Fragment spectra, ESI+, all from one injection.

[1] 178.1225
178.1224; 999 C11H16NO+ precursor | 172.9527; 41 | 155.9746; 122 | 124.9012; 24 | 119.0491; 590 C8H7O+ (C3H9N lost) | 95.8810; 27 | 91.0541; 143 C7H7+ (C4H9NO lost) | 58.0655; 203 C3H8N+
Annotation: The ion is C11H16NO+. Elutes at 1.8 min.
Structure candidates for C11H16NO [M]+, most likely first: (3-formylphenyl)methyl-trimethylazanium, C[N+](C)(C)Cc1cccc(C=O)c1, p=0.17; (2-formylphenyl)methyl-trimethylazanium, C[N+](C)(C)Cc1ccccc1C=O, p=0.17; trimethyl(phenacyl)azanium, C[N+](C)(C)CC(=O)c1ccccc1, p=0.16; (4-formylphenyl)methyl-trimethylazanium, C[N+](C)(C)Cc1ccc(C=O)cc1, p=0.04; other, p=0.46

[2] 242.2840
242.2840; 999 C16H36N+ precursor | 236.8783; 21 | 231.8990; 22 | 226.0810; 21 | 208.8830; 30 | 85.1012; 182 C6H13+ | 71.0858; 337 C5H11+ | 57.0703; 398 C4H9+
Annotation: The ion is C16H36N+. Elutes at 2.4 min.

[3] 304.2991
304.2991; 999 C21H38N+ precursor | 212.2375; 236 C14H30N+ (C7H8 lost) | 183.0753; 22 | 179.9440; 22 | 91.0541; 476 C7H7+ | 58.0655; 140 C3H8N+
Annotation: [M]+ of C21H38N: Benzododecinium, CCCCCCCCCCCC[N+](C)(C)Cc1ccccc1, or an isomer much like it. Elutes at 2.5 min.
Structure candidates for C21H38N [M]+, most likely first: Benzododecinium, CCCCCCCCCCCC[N+](C)(C)Cc1ccccc1, p=0.48; other, p=0.52

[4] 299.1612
299.1584; 124 C12H28O6P+ precursor | 199.0721; 708 C6H16O5P+ (*OP(=O)(O)OCCOCCCC) | 158.1897; 76 | 143.0103; 71 C2H8O5P+ | 123.1168; 69 | 101.0962; 430 C6H13O+ (*CCOCCCC) | 98.9838; 127 H4O4P+ | 95.0853; 104 | 83.0855; 336 C6H11+ | 81.0701; 64 | 72.0994; 46 | 71.0856; 81 | 69.0701; 64 | 57.0703; 999 C4H9+ (*CCCC) | 55.0547; 506 C4H7+
Annotation: [M+H]+ of Bis(2-butoxyethyl) hydrogen phosphate (C12H27O6P); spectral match. CCCCOCCOP(=O)(O)OCCOCCCC. Elutes at 2.6 min.

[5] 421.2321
421.2321; 999 C18H39NaO7P+ precursor | 321.1446; 302 C12H27NaO6P+ | 249.7693; 38 | 221.0547; 63 C6H15NaO5P+ | 178.8544; 38 | 174.0431; 36 | 155.0104; 149 | 146.9817; 389 C2H5NaO4P+ | 98.9839; 38 | 95.0855; 41 C7H11+ | 57.0702; 46 C4H9+
Annotation: Ion C18H39NaO7P+, likely [M+Na]+ of C18H39O7P; structure open. Elutes at 2.6 min.

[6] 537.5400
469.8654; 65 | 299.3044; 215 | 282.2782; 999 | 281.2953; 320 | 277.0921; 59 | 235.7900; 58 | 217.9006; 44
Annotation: No annotation. Elutes at 2.6 min.

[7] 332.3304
332.3305; 999 C23H42N+ precursor | 246.8809; 72 | 240.2684; 342 C16H34N+ (C7H8 lost) | 228.8717; 69 | 151.0959; 67 | 125.9915; 64 | 91.0541; 569 C7H7+ | 58.0656; 113 C3H8N+
Annotation: [M]+ of C23H42N: Benzyl-dimethyl-tetradecylammonium, CCCCCCCCCCCCCC[N+](C)(C)Cc1ccccc1, or an isomer much like it. Elutes at 2.7 min.
Structure candidates for C23H42N [M]+, most likely first: Benzyl-dimethyl-tetradecylammonium, CCCCCCCCCCCCCC[N+](C)(C)Cc1ccccc1, p=0.47; other, p=0.53

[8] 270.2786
270.2787; 999 C17H36NO+ precursor | 239.9008; 42 | 184.9738; 52 | 158.1539; 426 C9H20NO+ | 147.8278; 46 | 147.1060; 42 | 71.0858; 241 C5H11+ | 57.0703; 212 C4H9+
Annotation: Ion C17H36NO+, likely [M+H]+ of C17H35NO; structure open. Elutes at 2.8 min.
Structure candidates for C17H35NO [M+H]+, most likely first: N,N-bis(2-ethylhexyl)formamide, CCCCC(CC)CN(C=O)CC(CC)CCCC, p=0.15; N,N-dioctylformamide, CCCCCCCCN(C=O)CCCCCCCC, p=0.06; N-octylnonanamide, CCCCCCCCNC(=O)CCCCCCCC, p=0.04; other, p=0.75

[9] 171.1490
171.1488; 999 C9H19N2O+ precursor | 147.9690; 335 | 129.9587; 115 | 116.9716; 125 | 99.9479; 104 | 90.9478; 138 | 89.0710; 949 C3H9N2O+ (C6H10 lost) | 88.9319; 86 | 83.0855; 112 C6H11+ (C3H8N2O lost) | 72.9373; 630 | 72.0446; 495 C3H6NO+ (C6H13N lost) | 63.9461; 58 | 56.0093; 57
Annotation: Ion C9H19N2O+, likely [M+H]+ of C9H18N2O; structure open. Elutes at 3.5 min.
Structure candidates for C9H18N2O [M+H]+, most likely first: 3-Cyclohexyl-1,1-dimethylurea, CN(C)C(=O)NC1CCCCC1, p=0.29; other, p=0.71

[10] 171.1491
171.1491; 999 C9H19N2O+ precursor | 147.9696; 83 | 94.1079; 53 | 89.0709; 670 C3H9N2O+ (C6H10 lost) | 86.0606; 52 C4H8NO+ (C5H11N lost) | 83.0856; 99 C6H11+ (C3H8N2O lost) | 72.9376; 72 | 72.0446; 740 C3H6NO+ (C6H13N lost)
Annotation: Ion C9H19N2O+, likely [M+H]+ of C9H18N2O; structure open. Elutes at 4.5 min.
Structure candidates for C9H18N2O [M+H]+, most likely first: 3-Cyclohexyl-1,1-dimethylurea, CN(C)C(=O)NC1CCCCC1, p=0.29; other, p=0.71

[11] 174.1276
174.1274; 999 C12H16N+ precursor | 165.0634; 34 | 159.1043; 38 C11H13N+• | 132.0809; 192 C9H10N+ (C3H6 lost) | 105.8585; 34 | 86.0455; 35
Annotation: Ion C12H16N+, likely [M+H]+ of C12H15N; structure open. Elutes at 5.7 min.

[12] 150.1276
150.1275; 999 C10H16N+ precursor | 133.0765; 18 | 122.0967; 31 C8H12N+ (C2H4 lost) | 109.0759; 25 | 91.0539; 125 C7H7+ (C3H9N lost) | 64.0167; 17
Annotation: The ion is C10H16N+. Elutes at 5.7 min.

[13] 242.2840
242.2838; 999 C16H36N+ precursor | 184.8887; 29 | 172.1463; 31 | 108.8566; 22 | 85.1012; 147 C6H13+ | 84.0241; 20 | 71.0858; 227 C5H11+ | 60.0449; 18 | 57.0703; 346 C4H9+
Annotation: The ion is C16H36N+. Elutes at 5.8 min.

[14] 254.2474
254.2474; 999 C16H32NO+ precursor | 212.2369; 525 C14H30N+ (C2H2O lost) | 114.9407; 62 | 111.1167; 117 C8H15+ | 97.1011; 98 C7H13+ | 83.0855; 163 C6H11+ | 69.0701; 311 C5H9+ | 67.0128; 62 | 60.0448; 262 C2H6NO+ | 57.0703; 121 C4H9+
Annotation: Ion C16H32NO+, likely [M+H]+ of C16H31NO; structure open. Elutes at 5.8 min.

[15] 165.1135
165.1135; 999 C8H13N4+ precursor | 149.0821; 85 C7H9N4+ (CH4 lost) | 148.0868; 995 C8H10N3+ (NH3 lost) | 147.0915; 51 | 142.9668; 188 | 125.0821; 317 C5H9N4+ (C3H4 lost) | 125.0710; 105 | 124.0868; 506 C6H10N3+ (C2H3N lost) | 123.0913; 74 C7H11N2+ (CH2N2 lost) | 116.9718; 41 | 115.9641; 165 | 113.9634; 112 | 107.0603; 491 C6H7N2+ (C2H6N2 lost) | 83.0605; 699 C4H7N2+ (C4H6N2 lost) | 72.9374; 43 | 66.0341; 57 C4H4N+ (C4H9N3 lost) | 59.0608; 47 C2H7N2+
Annotation: The ion is C8H13N4+. Elutes at 5.8 min.

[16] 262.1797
262.1799; 999 C16H24NO2+ precursor | 245.1521; 33 | 189.0904; 66 C12H13O2+ (C4H11N lost) | 186.0493; 14 | 165.0909; 15 C10H13O2+ (C6H11N lost) | 161.0958; 19 C11H13O+ | 149.0602; 15 C9H9O2+ | 58.0656; 325 C3H8N+ | 57.0703; 76 C4H9+
Annotation: The ion is C16H24NO2+. Elutes at 5.8 min.

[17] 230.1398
230.1402; 999 C12H16N5+ precursor | 213.1134; 33 C12H13N4+ (NH3 lost) | 190.0966; 14 | 189.1135; 278 C10H13N4+ (C2H3N lost) | 172.0873; 41 C10H10N3+ (C2H6N2 lost) | 149.0708; 44 | 148.0869; 272 C8H10N3+ (C4H6N2 lost) | 107.0603; 31 C6H7N2+ | 58.0656; 59 C3H8N+
Annotation: The ion is C12H16N5+. Class: Diazines. Elutes at 5.8 min.

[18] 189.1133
189.1134; 999 C10H13N4+ precursor | 173.0818; 15 C9H9N4+ (CH4 lost) | 172.0867; 53 C10H10N3+ (NH3 lost) | 149.0821; 11 C7H9N4+ (C3H4 lost) | 149.0709; 14 | 148.0868; 184 C8H10N3+ (C2H3N lost) | 132.8225; 10 | 131.0600; 13 C8H7N2+ (C2H6N2 lost) | 130.0731; 8 | 107.0602; 117 C6H7N2+ (C4H6N2 lost) | 73.0287; 8
Annotation: The ion is C10H13N4+. May be an in-source fragment. Elutes at 5.8 min.

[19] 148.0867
148.0867; 999 C8H10N3+ precursor | 125.0706; 28 | 124.9680; 227 | 123.9642; 271 | 107.0603; 472 C6H7N2+ (C2H3N lost) | 66.0341; 211 C4H4N+ (C4H6N2 lost) | 64.9276; 108
Annotation: The ion is C8H10N3+. Elutes at 5.8 min.

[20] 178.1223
178.1225; 999 C11H16NO+ precursor | 172.9525; 35 | 155.9749; 147 | 140.9501; 28 | 132.9588; 25 | 120.0524; 24 | 119.9513; 24 | 119.0491; 470 C8H7O+ (C3H9N lost) | 102.9481; 30 | 91.0544; 175 C7H7+ (C4H9NO lost) | 88.0218; 28 | 58.0655; 242 C3H8N+
Annotation: The ion is C11H16NO+. Elutes at 9.8 min.
Structure candidates for C11H16NO [M]+, most likely first: trimethyl(phenacyl)azanium, C[N+](C)(C)CC(=O)c1ccccc1, p=0.23; (3-formylphenyl)methyl-trimethylazanium, C[N+](C)(C)Cc1cccc(C=O)c1, p=0.18; (2-formylphenyl)methyl-trimethylazanium, C[N+](C)(C)Cc1ccccc1C=O, p=0.17; (4-formylphenyl)methyl-trimethylazanium, C[N+](C)(C)Cc1ccc(C=O)cc1, p=0.04; other, p=0.38

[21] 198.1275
198.1272; 67 C14H16N+ precursor | 181.1012; 41 C14H13+ (NH3 lost) | 133.9747; 125 | 115.9640; 419 | 91.0542; 999 C7H7+ | 74.9377; 56
Annotation: The ion is C14H16N+. Elutes at 10.0 min.

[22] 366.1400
204.0878; 134 | 168.0653; 306 C8H10NO3+ | 138.0548; 999 C7H8NO2+ | 126.0554; 153 C6H8NO2+ | 96.0446; 41 C5H6NO+
Annotation: [M+H-H2O]+ of C14H25NO11: Gal.beta.1-4GlcNAc, CC(=O)NC1C(O)OC(CO)C(OC2OC(CO)C(O)C(O)C2O)C1O, or an isomer much like it. Elutes at 10.1 min.
Structure candidates for C14H25NO11 [M+H-H2O]+, most likely first: Gal.beta.1-4GlcNAc, CC(=O)NC1C(O)OC(CO)C(OC2OC(CO)C(O)C(O)C2O)C1O, p=0.37; Glycan Lacto-N-biose, CC(=O)NC1C(O)OC(CO)C(O)C1OC1OC(CO)C(O)C(O)C1O, p=0.06; other, p=0.57

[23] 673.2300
366.1426; 64 | 290.0873; 244 C11H16NO8+ | 204.0860; 304 C8H14NO5+ | 197.0445; 80 C9H9O5+ | 186.0756; 142 C8H12NO4+ | 168.0656; 453 C8H10NO3+ | 167.0335; 47 C8H7O4+ | 144.0652; 54 C6H10NO3+ | 138.0547; 999 C7H8NO2+ | 126.0546; 77 C6H8NO2+ | 121.0284; 55 C7H5O2+ | 86.0964; 49 | 84.0443; 41 C4H6NO+ | 70.0655; 71
Annotation: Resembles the [M+H-H2O]+ spectrum of 6'-SLN (CC(=O)NC1C(O)OC(CO)C(OC2OC(COC3(C(=O)O)CC(O)C(NC(C)=O)C(C(O)C(O)CO)O3)C(O)C(O)C2O)C1O, m/z 657.2349); the precursor differs by +O. 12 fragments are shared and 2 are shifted. That gives C25H41N2O19+. Most simply an extra oxygen (hydroxylated or oxidized form), position undetermined. Elutes at 10.1 min.

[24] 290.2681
290.2683; 999 C16H36NO3+ precursor | 272.2575; 24 C16H34NO2+ (H2O lost) | 243.2513; 30 | 242.2476; 419 C15H32NO+ (CH4O2 lost) | 122.0810; 87 C4H12NO3+ | 118.0861; 45 C5H12NO2+ | 88.0757; 105 C4H10NO+ | 86.0598; 17 C4H8NO+ | 74.0603; 71 C3H8NO+ | 71.0857; 23 C5H11+ | 58.0656; 45 C3H8N+ | 57.0703; 38 C4H9+ | 56.0499; 54 C3H6N+
Annotation: The ion is C16H36NO3+. Elutes at 10.3 min.

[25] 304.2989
304.2990; 999 C21H38N+ precursor | 267.7888; 31 | 258.8849; 35 | 212.2374; 231 C14H30N+ (C7H8 lost) | 187.7805; 26 | 117.1330; 28 | 105.9548; 27 | 91.0542; 642 C7H7+ | 58.0656; 176 C3H8N+
Annotation: [M]+ of C21H38N: Benzododecinium, CCCCCCCCCCCC[N+](C)(C)Cc1ccccc1, or an isomer much like it. Class: Benzene and substituted derivatives. Elutes at 10.5 min.
Structure candidates for C21H38N [M]+, most likely first: Benzododecinium, CCCCCCCCCCCC[N+](C)(C)Cc1ccccc1, p=0.48; other, p=0.52

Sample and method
Acquired on: Q Exactive
Sample: run type: blank; method: C18 reverse phase, positive ESI, Q Exactive
Dataset: ABX 3D Mouse Plates 17-21
